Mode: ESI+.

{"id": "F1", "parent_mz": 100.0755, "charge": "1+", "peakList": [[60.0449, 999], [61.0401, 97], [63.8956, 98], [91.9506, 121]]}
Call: Composition C5H10NO+; not identified further. Elutes at 32.3 min. Collision energy 53.
Peaks: 60.0449 C2H6NO+ (C3H4 lost)

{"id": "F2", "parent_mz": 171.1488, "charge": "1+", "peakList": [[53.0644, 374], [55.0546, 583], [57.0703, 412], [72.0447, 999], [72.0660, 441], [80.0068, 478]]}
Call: Composition C9H19N2O+; not identified further. Elutes at 32.3 min. Collision energy 53.
Ranked candidates for C9H18N2O [M+H]+: 3-Cyclohexyl-1,1-dimethylurea, CN(C)C(=O)NC1CCCCC1: 0.11 | other: 0.89
Peaks: 55.0546 C4H7+ (C5H12N2O lost) | 57.0703 C4H9+ (C5H10N2O lost) | 72.0447 C3H6NO+ (C6H13N lost)

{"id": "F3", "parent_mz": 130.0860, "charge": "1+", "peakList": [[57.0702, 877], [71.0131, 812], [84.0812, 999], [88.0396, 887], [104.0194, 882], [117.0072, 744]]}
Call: Composition C6H12NO2+; not identified further. Elutes at 32.4 min. Collision energy 53.
Peaks: 57.0702 C4H9+ (C2H3NO2 lost) | 71.0131 C3H3O2+ (C3H9N lost) | 84.0812 C5H10N+ (CH2O2 lost) | 88.0396 C3H6NO2+ (C3H6 lost)

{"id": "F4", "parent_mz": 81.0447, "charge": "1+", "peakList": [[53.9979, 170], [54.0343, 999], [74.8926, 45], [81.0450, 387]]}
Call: Composition C4H5N2+; not identified further. Elutes at 32.4 min. Collision energy 53.
Ranked candidates for C4H4N2 [M+H]+: Pyrimidine, c1cncnc1: 0.07 | Pyrazine, c1cnccn1: 0.07 | other: 0.86
Peaks: 54.0343 C3H4N+ (HCN lost) | 81.0450 C4H5N2+ precursor

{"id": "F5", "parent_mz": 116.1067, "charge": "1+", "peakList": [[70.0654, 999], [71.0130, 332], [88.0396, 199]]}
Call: Composition C6H14NO+; not identified further. Elutes at 32.4 min. Collision energy 53.
Peaks: 70.0654 C4H8N+ (C2H6O lost)

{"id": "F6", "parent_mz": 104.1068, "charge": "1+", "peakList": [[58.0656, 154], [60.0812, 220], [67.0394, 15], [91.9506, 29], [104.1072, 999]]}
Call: Composition C5H14NO+; not identified further. Class: Organonitrogen compounds. Elutes at 32.5 min. Collision energy 53.
Peaks: 58.0656 C3H8N+ (C2H6O lost) | 60.0812 C3H10N+ (C2H4O lost) | 104.1072 C5H14NO+ precursor

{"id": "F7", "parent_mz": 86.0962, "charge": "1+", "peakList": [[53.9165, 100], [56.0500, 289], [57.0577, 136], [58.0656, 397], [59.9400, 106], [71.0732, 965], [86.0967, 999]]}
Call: Composition C5H12N+; not identified further. Class: Organonitrogen compounds. Elutes at 32.5 min. Collision energy 53.
Peaks: 56.0500 C3H6N+ (C2H6 lost) | 58.0656 C3H8N+ (C2H4 lost) | 86.0967 C5H12N+ precursor

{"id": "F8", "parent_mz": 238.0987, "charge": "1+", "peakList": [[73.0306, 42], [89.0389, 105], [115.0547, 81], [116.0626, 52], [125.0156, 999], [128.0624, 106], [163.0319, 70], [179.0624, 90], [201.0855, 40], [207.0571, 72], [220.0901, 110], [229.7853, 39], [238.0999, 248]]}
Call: Tentative: Ketamine (C13H16ClNO, [M+H]+), CNC1(c2ccccc2Cl)CCCCC1=O, or a close isomer. (Benzenoids / Benzene and substituted derivatives). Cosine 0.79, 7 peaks. Elutes at 32.5 min. Collision energy 53.
Peaks: 115.0547 C9H7+ (C4H10ClNO lost) | 125.0156 C7H6Cl+ (C6H11NO lost) | 128.0624 C10H8+• | 163.0319 C10H8Cl+ (C3H9NO lost) | 179.0624 C11H12Cl+ (C2H5NO lost) | 207.0571 C12H12ClO+ (CH5N lost) | 220.0901 C13H15ClN+ (H2O lost) | 238.0999 C13H17ClNO+ precursor

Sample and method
Organism or sample type: Rattus norvegicus
MS platform: Thermo Q Exactive Orbitrap
Preparation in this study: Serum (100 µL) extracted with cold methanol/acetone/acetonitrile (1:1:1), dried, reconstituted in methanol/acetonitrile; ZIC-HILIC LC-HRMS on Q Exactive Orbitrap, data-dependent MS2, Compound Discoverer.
Time: 3 weeks treatment
Treatment: fluoxetine
Material: serum
Dose: 15 mg/kg/day
Health: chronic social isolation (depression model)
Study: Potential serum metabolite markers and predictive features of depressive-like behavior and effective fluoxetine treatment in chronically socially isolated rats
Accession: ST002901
